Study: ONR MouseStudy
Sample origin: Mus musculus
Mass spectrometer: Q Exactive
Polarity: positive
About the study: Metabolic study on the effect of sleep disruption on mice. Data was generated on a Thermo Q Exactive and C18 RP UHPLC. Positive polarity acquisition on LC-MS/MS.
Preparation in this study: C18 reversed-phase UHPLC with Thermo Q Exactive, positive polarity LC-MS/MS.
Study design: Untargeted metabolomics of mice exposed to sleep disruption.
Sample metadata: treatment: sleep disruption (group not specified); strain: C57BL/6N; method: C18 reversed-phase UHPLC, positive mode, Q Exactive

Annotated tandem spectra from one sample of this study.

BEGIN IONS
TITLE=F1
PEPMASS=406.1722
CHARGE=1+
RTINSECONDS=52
85.0285 32 C4H5O2+
97.0282 20 C5H5O2+
140.0678 20
149.0600 21 C9H9O2+
165.0547 43 C9H9O3+
167.0703 34 C9H11O3+
177.0545 94 C10H9O3+
197.0807 100 C10H13O4+
209.0807 97 C11H13O4+
227.0912 27 C11H15O5+
END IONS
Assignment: Ion C17H28NO10+, likely [M+NH4]+ of C17H24O10; structure open.
Structure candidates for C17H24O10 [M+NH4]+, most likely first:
- COc1cc(C2OC3C(OC2CO)OC(CO)C(O)C3O)cc(OC)c1O: 0.06
- COc1ccc(C2OC3C(OC2CO)OC(CO)C(O)C3O)c(OC)c1O: 0.06
- something else: 0.88

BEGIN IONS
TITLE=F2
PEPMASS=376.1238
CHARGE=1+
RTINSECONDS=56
97.0283 11 C5H5O2+
107.0491 100 C7H7O+
125.0232 26 C6H5O3+
133.0647 10 C9H9O+
137.0596 24
147.0440 12 C9H7O2+
151.0754 9 C9H11O2+
167.0706 11 C9H11O3+
179.0704 24 C10H11O3+
197.0809 32 C10H13O4+
END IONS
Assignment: Ion C15H22NO10+, likely [M+NH4]+ of C15H18O10; structure open.

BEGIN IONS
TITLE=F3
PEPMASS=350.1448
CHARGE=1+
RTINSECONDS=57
85.0285 15 C4H5O2+
97.0285 9 C5H5O2+
111.0804 13 C7H11O+
121.0647 100
122.0680 11
141.0181 12 C6H5O4+
153.0909 7 C9H13O2+
159.0289 15 C6H7O5+
171.1016 9 C9H15O3+
177.0394 23 C6H9O6+
END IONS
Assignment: Ion C14H24NO9+, likely [M+NH4]+ of C14H20O9; structure open.

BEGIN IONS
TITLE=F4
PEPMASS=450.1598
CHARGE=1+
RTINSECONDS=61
57.0340 34 C3H5O+
73.0287 100 C3H5O2+
97.0285 72 C5H5O2+
115.0389 49 C5H7O3+
141.0546 56 C7H9O3+
143.0340 27 C6H7O4+
161.0448 30 C6H9O5+
165.0546 35 C9H9O3+
219.0649 30 C12H11O4+
237.0753 27 C12H13O5+
END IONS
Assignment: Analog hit: 2-(4-Hydroxy-3-methoxyphenoxy)-6-[(3,4,5-trihydroxyoxan-2-yl)oxymethyl]oxane-3,4,5-triol | COc1cc(OC2OC(COC3OCC(O)C(O)C3O)C(O)C(O)C2O)ccc1O | [M+NH4]+ | delta -2.0157 | -H2. Formula C18H24O12, [M+NH4]+. The link is tentative.

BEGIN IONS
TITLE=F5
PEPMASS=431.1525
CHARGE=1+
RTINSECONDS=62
140.0681 4
203.0526 8 C6H12NaO6+
233.0791 3 C11H14NaO4+
251.0886 25 C11H16NaO5+
252.0924 3
269.0989 5 C11H18NaO6+
431.1525 100 precursor
END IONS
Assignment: Ion C17H28NaO11+, likely [M+Na]+ of C17H28O11; structure open.

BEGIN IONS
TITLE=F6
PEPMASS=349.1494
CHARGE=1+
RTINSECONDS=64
85.0285 12 C4H5O2+
97.0283 15 C5H5O2+
107.0854 12 C8H11+
111.0804 100 C7H11O+
112.0835 10
121.0647 58
137.0596 19
153.0909 34 C9H13O2+
171.1015 62 C9H15O3+
177.0392 16 C6H9O6+
END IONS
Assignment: The ion is best explained as C15H25O9+.

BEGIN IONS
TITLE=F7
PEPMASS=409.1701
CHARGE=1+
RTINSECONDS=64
109.0647 13 C7H9O+
137.0597 32
151.0756 17 C9H11O2+
155.0702 57 C8H11O3+
167.0699 11 C9H11O3+
169.0858 100 C9H13O3+
179.0700 13 C10H11O3+
197.0804 25 C10H13O4+
211.0966 37 C11H15O4+
229.1073 13 C11H17O5+
END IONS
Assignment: Composition C17H29O11+; not identified further.

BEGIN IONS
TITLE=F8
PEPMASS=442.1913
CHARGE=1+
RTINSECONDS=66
137.0594 15
140.0681 18
151.0754 11 C9H11O2+
155.0703 51 C8H11O3+
169.0859 100 C9H13O3+
170.0894 10
197.0812 17 C10H13O4+
211.0965 55 C11H15O4+
215.0913 9 C10H15O5+
229.1072 48 C11H17O5+
END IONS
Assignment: Ion C17H32NO12+, likely [M+NH4]+ of C17H28O12; structure open.

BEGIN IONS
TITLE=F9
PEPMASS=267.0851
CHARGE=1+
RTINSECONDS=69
137.0597 5
150.0315 10
165.0547 54 C9H9O3+
166.0581 6
179.0701 4 C10H11O3+ loss of C3H4O3
193.0494 100 C10H9O4+ loss of C3H6O2
194.0524 9
207.0654 13 C11H11O4+ loss of C2H4O2
235.0601 13 C12H11O5+ loss of CH4O
267.0839 24 precursor
END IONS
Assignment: Ion formula probably C13H15O6+.

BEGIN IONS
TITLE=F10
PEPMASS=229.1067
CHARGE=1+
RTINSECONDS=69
109.0648 14 C7H9O+
137.0597 29
139.0753 10 C8H11O2+ loss of C3H6O3
151.0391 15 C8H7O3+ loss of C3H10O2
151.0753 7 C9H11O2+ loss of C2H6O3
155.0703 52 C8H11O3+ loss of C3H6O2
156.0739 6
165.0547 6 C9H9O3+ loss of C2H8O2
169.0859 100 C9H13O3+ loss of C2H4O2
170.0892 12
END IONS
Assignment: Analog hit: 1-(2-hydroxy-4,6-dimethoxyphenyl)-2-methoxyethan-1-one | COCC(=O)c1c(O)cc(OC)cc1OC | [M+H]+ | delta +2.0157 | +H2. Ion C11H17O5+, neutral C11H16O5. The link is tentative. Co-elutes with F8, which gives this ion as a fragment: possibly formed in the source.

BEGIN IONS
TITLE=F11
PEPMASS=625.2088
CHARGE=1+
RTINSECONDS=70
140.0683 32
205.0473 100 C9H10NaO4+
206.0501 8
219.0633 7 C10H12NaO4+
266.0751 26 C11H15NaO6+•
351.1046 22 C15H20NaO8+
365.1207 6 C16H22NaO8+
463.1574 24 C21H28NaO10+
464.1591 6
625.2085 79 precursor
END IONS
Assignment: Ion C27H38NaO15+, likely [M+Na]+ of C27H38O15; structure open.
Structure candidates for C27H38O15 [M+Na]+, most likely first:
- COc1cc(C(O)C(CO)Oc2c(OC)cc(C(O)C(O)CO)cc2OC)ccc1OC1OC(CO)C(O)C(O)C1O (in silico): 0.20
- something else: 0.80

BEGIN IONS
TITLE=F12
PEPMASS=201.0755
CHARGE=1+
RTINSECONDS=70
79.0544 7 C6H7+
95.0491 100 C6H7O+
96.0525 7
109.0649 7 C7H9O+ loss of C2H4O4
123.0440 41 C7H7O2+ loss of C2H6O3
128.9508 9
137.0597 28
155.0702 9 C8H11O3+ loss of CH2O2
165.0547 69 C9H9O3+ loss of 2 H2O
166.0580 8
END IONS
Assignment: Ion C9H13O5+, likely [M+H]+ of C9H12O5; structure open.

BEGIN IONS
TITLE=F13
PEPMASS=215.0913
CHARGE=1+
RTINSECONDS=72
109.0647 15 C7H9O+
121.0648 5
125.0595 4 C7H9O2+ loss of C3H6O3
133.0647 6 C9H9O+ loss of CH6O4
137.0597 12
151.0754 7 C9H11O2+ loss of CH2O2 + H2O
155.0702 100 C8H11O3+ loss of C2H4O2
156.0739 10
179.0703 5 C10H11O3+ loss of 2 H2O
197.0807 9 C10H13O4+ loss of H2O
END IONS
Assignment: Ion C10H15O5+, likely [M+H]+ of C10H14O5; structure open.

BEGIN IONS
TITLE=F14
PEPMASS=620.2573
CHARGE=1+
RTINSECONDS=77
123.0441 24 C7H7O2+
155.0702 32 C8H11O3+
163.0750 14 C10H11O2+
167.0703 29 C9H11O3+
179.0703 12 C10H11O3+
183.0651 100 C9H11O4+
184.0685 11
195.0649 12 C10H11O4+
225.0757 50 C11H13O5+
323.1095 10
END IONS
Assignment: Ion C27H42NO15+, likely [M+NH4]+ of C27H38O15; structure open.
Structure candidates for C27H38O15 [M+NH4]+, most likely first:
- COc1cc(C(O)C(CO)Oc2c(OC)cc(C(O)C(O)CO)cc2OC)ccc1OC1OC(CO)C(O)C(O)C1O (in silico): 0.09
- COc1cc(C(OC2OC(CO)C(O)C(O)C2O)C(CO)Oc2c(OC)cc(C(O)C(O)CO)cc2OC)ccc1O (in silico): 0.05
- something else: 0.86

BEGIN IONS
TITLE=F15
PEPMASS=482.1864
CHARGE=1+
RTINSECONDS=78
69.0339 27 C4H5O+
85.0285 54 C4H5O2+
87.0441 34 C4H7O2+
97.0285 38 C5H5O2+
115.0389 59 C5H7O3+
121.0648 100
133.0496 44 C5H9O4+
145.0648 42 C10H9O+
171.0653 25
177.0393 58 C6H9O6+
END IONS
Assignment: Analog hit: Darendoside A | OCC1OC(OCCc2ccc(O)cc2)C(OC2OCC(O)(CO)C2O)C(O)C1O | [M+NH4]+ | delta +31.9898 | +O2. That gives C19H28O13 ([M+NH4]+). The formula is firmer than the structure.

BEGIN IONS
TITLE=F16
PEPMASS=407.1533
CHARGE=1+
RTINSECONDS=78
137.0598 40
140.0682 14
151.0389 16 C8H7O3+
151.0755 23 C9H11O2+
155.0704 78 C8H11O3+
167.0703 37 C9H11O3+
169.0859 100 C9H13O3+
179.0699 14 C10H11O3+
197.0807 26 C10H13O4+
211.0963 40 C11H15O4+
END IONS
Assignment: Ion formula probably C17H27O11+. This ion alone may not settle the call.

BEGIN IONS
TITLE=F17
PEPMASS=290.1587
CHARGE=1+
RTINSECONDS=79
85.0283 11 C4H5O2+
90.9764 58
107.0495 11 C7H7O+
121.0647 100
122.0672 9
137.0593 9
179.0468 16
220.9061 9
248.9002 10
287.0424 14
END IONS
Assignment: Composition C13H24NO6+; not identified further.

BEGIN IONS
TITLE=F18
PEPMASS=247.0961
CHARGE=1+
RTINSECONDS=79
109.0649 36 C7H9O+
121.0649 64
124.0871 52
137.0595 41
151.0755 100 C9H11O2+ loss of C5H4O2
155.0702 66 C8H11O3+ loss of C6H4O
169.0858 67
171.0802 39 C12H11O+ loss of C2H4O3
179.0700 33 C10H11O3+ loss of C4H4O
230.0811 55
END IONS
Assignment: Composition C14H15O4+; not identified further.

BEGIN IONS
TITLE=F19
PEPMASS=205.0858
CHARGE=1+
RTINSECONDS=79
84.0445 12
131.0858 25 C10H11+ loss of C2H2O3
141.0698 24 C11H9+ loss of CH2O2 + H2O
159.0805 64 C11H11O+ loss of CH2O2
169.0656 11 C12H9O+ loss of 2 H2O
169.0858 13
178.0495 11
187.0753 100 C12H11O2+ loss of H2O
188.0780 12
205.0850 23 precursor
END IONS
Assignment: Composition C12H13O3+; not identified further.

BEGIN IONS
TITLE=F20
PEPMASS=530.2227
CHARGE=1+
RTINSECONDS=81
137.0596 92
138.0629 7
140.0676 7
167.0702 100 C9H11O3+
168.0735 10
303.1219 9 C17H19O5+
315.1214 8
END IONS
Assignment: Ion C24H36NO12+, likely [M+NH4]+ of C24H32O12; structure open.
